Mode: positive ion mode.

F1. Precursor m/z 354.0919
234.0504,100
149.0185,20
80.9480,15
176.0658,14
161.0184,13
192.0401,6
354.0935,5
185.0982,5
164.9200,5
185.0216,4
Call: Formula only (level 4): C15H16FN3O4S, [M+H]+. tR 0.4 min.
Fragment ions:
  149.0185: C4H6FN2OS+
  161.0184: C5H6FN2OS+ (loss of C10H11NO3)
  192.0401: C8H6N3O3+ (loss of C7H11FOS)
  354.0935: precursor

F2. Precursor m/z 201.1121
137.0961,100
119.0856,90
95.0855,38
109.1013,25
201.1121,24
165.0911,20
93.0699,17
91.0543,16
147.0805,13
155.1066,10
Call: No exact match. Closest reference: Hydroxysebacic acid, O=C(O)CCCCCCC(O)CC(=O)O ([M+H]+ 219.1227), shifted by -18.0106 (-H2O). Ion formula C10H17O4+. Likely change: water lost: an anhydro form, or an in-source dehydration ion of the same compound. The formula is firmer than the structure. tR 2.7 min.
Fragment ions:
  91.0543: C7H7+ (loss of C3H10O4)
  93.0699: C7H9+ (loss of C3H8O4)
  95.0855: C7H11+ (loss of C3H6O4)
  109.1013: C8H13+ (loss of C2H4O4)
  119.0856: C9H11+ (loss of CH6O4)
  137.0961: C9H13O+ (loss of CH2O2 + H2O)
  147.0805: C10H11O+ (loss of 3 H2O)
  155.1066: C9H15O2+ (loss of CH2O2)
  165.0911: C10H13O2+ (loss of 2 H2O)
  201.1121: precursor

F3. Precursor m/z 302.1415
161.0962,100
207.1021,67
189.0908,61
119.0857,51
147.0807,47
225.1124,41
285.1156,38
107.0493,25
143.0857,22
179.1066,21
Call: Ion C14H24NO4S+, likely [M+NH4]+ of C14H20O4S; structure open. (p = 0.90). tR 3.1 min.
Fragment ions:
  107.0493: C7H7O+ (loss of C7H17NO3S)
  119.0857: C9H11+ (loss of C5H13NO4S)
  143.0857: C11H11+ (loss of C3H13NO4S)
  147.0807: C10H11O+ (loss of C4H13NO3S)
  161.0962: C11H13O+ (loss of C3H11NO3S)
  179.1066: C11H15O2+ (loss of C3H9NO2S)
  189.0908: C12H13O2+ (loss of C2H11NO2S)
  207.1021: C12H15O3+ (loss of C2H9NOS)
  225.1124: C12H17O4+ (loss of C2H7NS)
  285.1156: C14H21O4S+ (loss of NH3)

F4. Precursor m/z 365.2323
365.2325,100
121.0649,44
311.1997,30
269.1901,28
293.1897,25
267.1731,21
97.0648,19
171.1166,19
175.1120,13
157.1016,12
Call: Ion C21H33O5+, likely [M+H]+ of C21H32O5; structure open. (p = 0.94). tR 3.2 min.
Structure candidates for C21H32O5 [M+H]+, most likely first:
  20alpha-Dihydrocortisol, CC12CCC(=O)C=C1CCC1C2C(O)CC2(C)C1CCC2(O)C(O)CO 0.46
  CC12C(=CC(=O)CC1O)CCC1C2CCC2(C)C1CCC2(O)C(O)CO 0.08
  none of these 0.46
Fragment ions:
  97.0648: C6H9O+
  121.0649: C8H9O+
  157.1016: C12H13+
  171.1166: C13H15+ (loss of C8H18O5)
  175.1120: C12H15O+ (loss of C9H18O4)
  269.1901: C19H25O+ (loss of C2H8O4)
  293.1897: C21H25O+ (loss of H8O4)
  311.1997: C21H27O2+ (loss of 3 H2O)
  365.2325: precursor

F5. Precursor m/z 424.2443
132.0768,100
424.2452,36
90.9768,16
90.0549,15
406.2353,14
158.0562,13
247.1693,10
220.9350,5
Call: Tentative composition C21H34N3O6+. Class: Carboxylic acids and derivatives. (p = 0.74). tR 4.0 min.
Fragment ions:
  90.0549: C3H8NO2+
  132.0768: C4H10N3O2+
  158.0562: C5H8N3O3+
  247.1693: C16H23O2+ (loss of C5H11N3O4)
  406.2353: C21H32N3O5+ (loss of H2O)
  424.2452: precursor

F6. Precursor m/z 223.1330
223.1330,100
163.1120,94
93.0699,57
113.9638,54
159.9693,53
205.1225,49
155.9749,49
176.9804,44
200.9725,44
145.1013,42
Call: Ion formula C13H19O3+; adduct and structure open. (p = 0.98). tR 4.1 min.
Fragment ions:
  93.0699: C7H9+ (loss of C6H10O3)
  145.1013: C11H13+ (loss of C2H6O3)
  163.1120: C11H15O+ (loss of C2H4O2)
  205.1225: C13H17O2+ (loss of H2O)
  223.1330: precursor

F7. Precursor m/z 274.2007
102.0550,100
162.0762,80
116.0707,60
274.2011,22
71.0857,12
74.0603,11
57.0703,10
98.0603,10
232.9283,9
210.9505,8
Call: Ion C14H28NO4+, likely [M+H]+ of C14H27NO4; structure open. Class: Carboxylic acids and derivatives. (p = 0.99). tR 4.1 min.
Fragment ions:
  57.0703: C4H9+
  71.0857: C5H11+
  74.0603: C3H8NO+
  98.0603: C5H8NO+ (loss of C9H20O3)
  102.0550: C4H8NO2+ (loss of C10H20O2)
  116.0707: C5H10NO2+ (loss of C9H18O2)
  162.0762: C6H12NO4+ (loss of C8H16)
  274.2011: precursor

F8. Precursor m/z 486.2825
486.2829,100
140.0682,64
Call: Ion C26H41NNaO6+, likely [M+Na]+ of C26H41NO6; structure open. (p = 0.94). tR 4.2 min.
Fragment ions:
  140.0682: C5H11NNaO2+
  486.2829: precursor

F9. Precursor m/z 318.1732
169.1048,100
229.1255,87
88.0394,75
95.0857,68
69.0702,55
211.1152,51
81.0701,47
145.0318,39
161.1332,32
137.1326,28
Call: Ion formula C15H28NO4S+; adduct and structure open. Class: Carboxylic acids and derivatives. (p = 0.98). tR 4.3 min.
Fragment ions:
  69.0702: C5H9+
  81.0701: C6H9+
  88.0394: C3H6NO2+
  95.0857: C7H11+
  137.1326: C10H17+ (loss of C5H11NO4S)
  145.0318: C6H9O2S+ (loss of C9H19NO2)
  161.1332: C12H17+ (loss of C3H11NO4S)
  169.1048: C10H17S+ (loss of C5H11NO4)
  211.1152: C12H19OS+ (loss of C3H9NO3)
  229.1255: C12H21O2S+ (loss of C3H7NO2)

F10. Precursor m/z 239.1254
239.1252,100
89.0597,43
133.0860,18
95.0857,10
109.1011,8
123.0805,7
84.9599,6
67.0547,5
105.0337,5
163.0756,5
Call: Ion C11H20NaO4+, likely [M+Na]+ of C11H20O4; structure open. Another ion of the same compound would help confirm this. (p = 0.93). tR 4.6 min.
Fragment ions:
  67.0547: C5H7+ (loss of C6H13NaO4)
  89.0597: C4H9O2+ (loss of C7H11NaO2)
  95.0857: C7H11+ (loss of C4H9NaO4)
  105.0337: C7H5O+ (loss of C4H15NaO3)
  109.1011: C8H13+ (loss of C3H7NaO4)
  123.0805: C8H11O+ (loss of C3H9NaO3)
  133.0860: C6H13O3+ (loss of C5H7NaO)
  239.1252: precursor

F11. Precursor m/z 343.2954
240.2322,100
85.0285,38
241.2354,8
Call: Ion formula C19H39N2O3+; adduct and structure open. Class: Carboxylic acids and derivatives. (p = 1.00). tR 5.0 min.
Fragment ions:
  85.0285: C4H5O2+
  240.2322: C15H30NO+ (loss of C4H9NO2)

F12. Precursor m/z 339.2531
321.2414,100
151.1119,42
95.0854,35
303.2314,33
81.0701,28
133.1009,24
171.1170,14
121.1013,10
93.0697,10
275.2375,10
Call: Ion C20H35O4+, likely [M+H]+ of C20H34O4; structure open. (p = 0.78). tR 5.8 min.
Fragment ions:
  81.0701: C6H9+
  93.0697: C7H9+
  95.0854: C7H11+
  121.1013: C9H13+
  133.1009: C10H13+
  151.1119: C10H15O+ (loss of C10H20O3)
  171.1170: C13H15+ (loss of C7H20O4)
  275.2375: C19H31O+ (loss of CH2O2 + H2O)
  303.2314: C20H31O2+ (loss of 2 H2O)
  321.2414: C20H33O3+ (loss of H2O)

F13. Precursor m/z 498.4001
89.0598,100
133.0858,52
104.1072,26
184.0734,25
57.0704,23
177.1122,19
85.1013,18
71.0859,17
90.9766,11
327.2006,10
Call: Ion formula C25H56NO8+; adduct and structure open. Class: Organooxygen compounds. (p = 0.92). tR 6.7 min.
Fragment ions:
  57.0704: C4H9+
  71.0859: C5H11+
  85.1013: C6H13+
  89.0598: C4H9O2+
  133.0858: C6H13O3+
  177.1122: C8H17O4+
  184.0734: C9H12O4+•
  327.2006: C14H31O8+ (loss of C11H25N)

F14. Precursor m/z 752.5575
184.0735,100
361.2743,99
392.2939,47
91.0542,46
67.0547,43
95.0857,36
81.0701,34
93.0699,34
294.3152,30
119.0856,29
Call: Ion formula C43H79NO7P+; adduct and structure open. Class: Glycerophospholipids. (p = 1.00). tR 8.1 min.
Fragment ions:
  67.0547: C5H7+
  81.0701: C6H9+
  91.0542: C7H7+
  93.0699: C7H9+
  95.0857: C7H11+
  119.0856: C9H11+
  184.0735: C5H15NO4P+
  294.3152: C20H40N+
  361.2743: C23H37O3+

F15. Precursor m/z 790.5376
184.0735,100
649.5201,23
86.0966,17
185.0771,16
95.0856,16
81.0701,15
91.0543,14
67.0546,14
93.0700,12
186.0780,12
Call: Ion formula C45H77NO8P+; adduct and structure open. Class: Glycerophospholipids. (p = 0.99). tR 8.8 min.
Fragment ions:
  67.0546: C5H7+
  81.0701: C6H9+
  86.0966: C5H12N+
  91.0543: C7H7+
  93.0700: C7H9+
  95.0856: C7H11+
  184.0735: C5H15NO4P+
  649.5201: C43H69O4+ (loss of C2H8NO4P)
